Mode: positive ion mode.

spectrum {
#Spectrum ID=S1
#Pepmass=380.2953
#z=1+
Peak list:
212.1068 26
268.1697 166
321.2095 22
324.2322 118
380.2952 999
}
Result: C26H38NO+; most likely C26H37NO as [M+H]+. No structure assigned. It comes off at 25.2 min.
Chance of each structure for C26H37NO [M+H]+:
  2-phenyl-N-(2,4,6-tritert-butylphenyl)acetamide, CC(C)(C)c1cc(C(C)(C)C)c(NC(=O)Cc2ccccc2)c(C(C)(C)C)c1 (0.22)
  Cc1ccc(C(=O)Nc2c(C(C)(C)C)cc(C(C)(C)C)cc2C(C)(C)C)cc1 (in silico) (0.04)
  none of these (0.74)
Annotated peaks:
  212.1068 C14H14NO+
  268.1697 C18H22NO+
  324.2322 C22H30NO+ (loss of C4H8)
  380.2952 precursor

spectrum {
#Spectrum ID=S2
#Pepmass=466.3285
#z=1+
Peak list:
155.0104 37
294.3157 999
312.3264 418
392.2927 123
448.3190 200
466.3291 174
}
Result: C23H49NO6P+; most likely C23H48NO6P as [M+H]+. No structure assigned. Class: Glycerophospholipids. It comes off at 25.2 min.
Annotated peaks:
  294.3157 C20H40N+
  312.3264 C20H42NO+
  392.2927 C20H43NO4P+ (loss of C3H6O2)
  448.3190 C23H47NO5P+ (loss of H2O)
  466.3291 precursor

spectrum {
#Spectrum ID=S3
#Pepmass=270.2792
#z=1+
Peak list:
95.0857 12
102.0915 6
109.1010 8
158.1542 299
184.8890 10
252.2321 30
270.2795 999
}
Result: Ion formula C17H36NO+; adduct and structure open. It comes off at 25.3 min.
Chance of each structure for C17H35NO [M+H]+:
  7-methyl-N-octyloctanamide, CCCCCCCCNC(=O)CCCCCC(C)C (0.22)
  Capsi-amide, CC(=O)NCCCCCCCCCCCCC(C)C (0.15)
  N-octylnonanamide, CCCCCCCCNC(=O)CCCCCCCC (0.13)
  N-dodecylpentanamide, CCCCCCCCCCCCNC(=O)CCCC (0.09)
  none of these (0.41)
Annotated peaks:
  158.1542 C9H20NO+
  270.2795 precursor

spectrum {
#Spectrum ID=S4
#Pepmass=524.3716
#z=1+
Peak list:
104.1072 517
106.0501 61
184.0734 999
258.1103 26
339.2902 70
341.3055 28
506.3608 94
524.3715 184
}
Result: Fragments are those of a lysophosphatidylcholine. Mass fits LPC 18:0, C26H54NO7P, as [M+H]+. It comes off at 25.4 min.
Annotated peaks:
  104.1072 C5H14NO+
  106.0501 C3H8NO3+
  184.0734 C5H15NO4P+
  339.2902 C21H39O3+
  506.3608 C26H53NO6P+ (loss of H2O)
  524.3715 precursor

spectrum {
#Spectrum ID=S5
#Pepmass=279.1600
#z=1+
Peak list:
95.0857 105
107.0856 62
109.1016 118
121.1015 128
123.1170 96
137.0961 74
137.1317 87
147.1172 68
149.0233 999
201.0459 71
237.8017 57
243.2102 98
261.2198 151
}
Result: C16H23O4+; most likely C16H22O4 as [M+H]+. No structure assigned. Class: Benzene and substituted derivatives. It comes off at 26.2 min.
Chance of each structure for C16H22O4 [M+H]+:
  Dibutyl phthalate, CCCCOC(=O)c1ccccc1C(=O)OCCCC (0.30)
  Diisobutyl phthalate, CC(C)COC(=O)c1ccccc1C(=O)OCC(C)C (0.05)
  none of these (0.65)
Annotated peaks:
  95.0857 C7H11+
  107.0856 C8H11+
  109.1016 C8H13+
  121.1015 C9H13+
  123.1170 C9H15+
  137.0961 C9H13O+
  137.1317 C10H17+
  147.1172 C11H15+
  149.0233 C8H5O3+

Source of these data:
Organism or sample type: Mus musculus
MS platform: LTQ Orbitrap Velos
Sample: method: lipidomics LC-MS/MS positive mode, LTQ Orbitrap Velos; time: 4 days; material: lung
Project: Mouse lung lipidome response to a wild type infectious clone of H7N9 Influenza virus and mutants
Tags: omics, lipidomics, H7N9
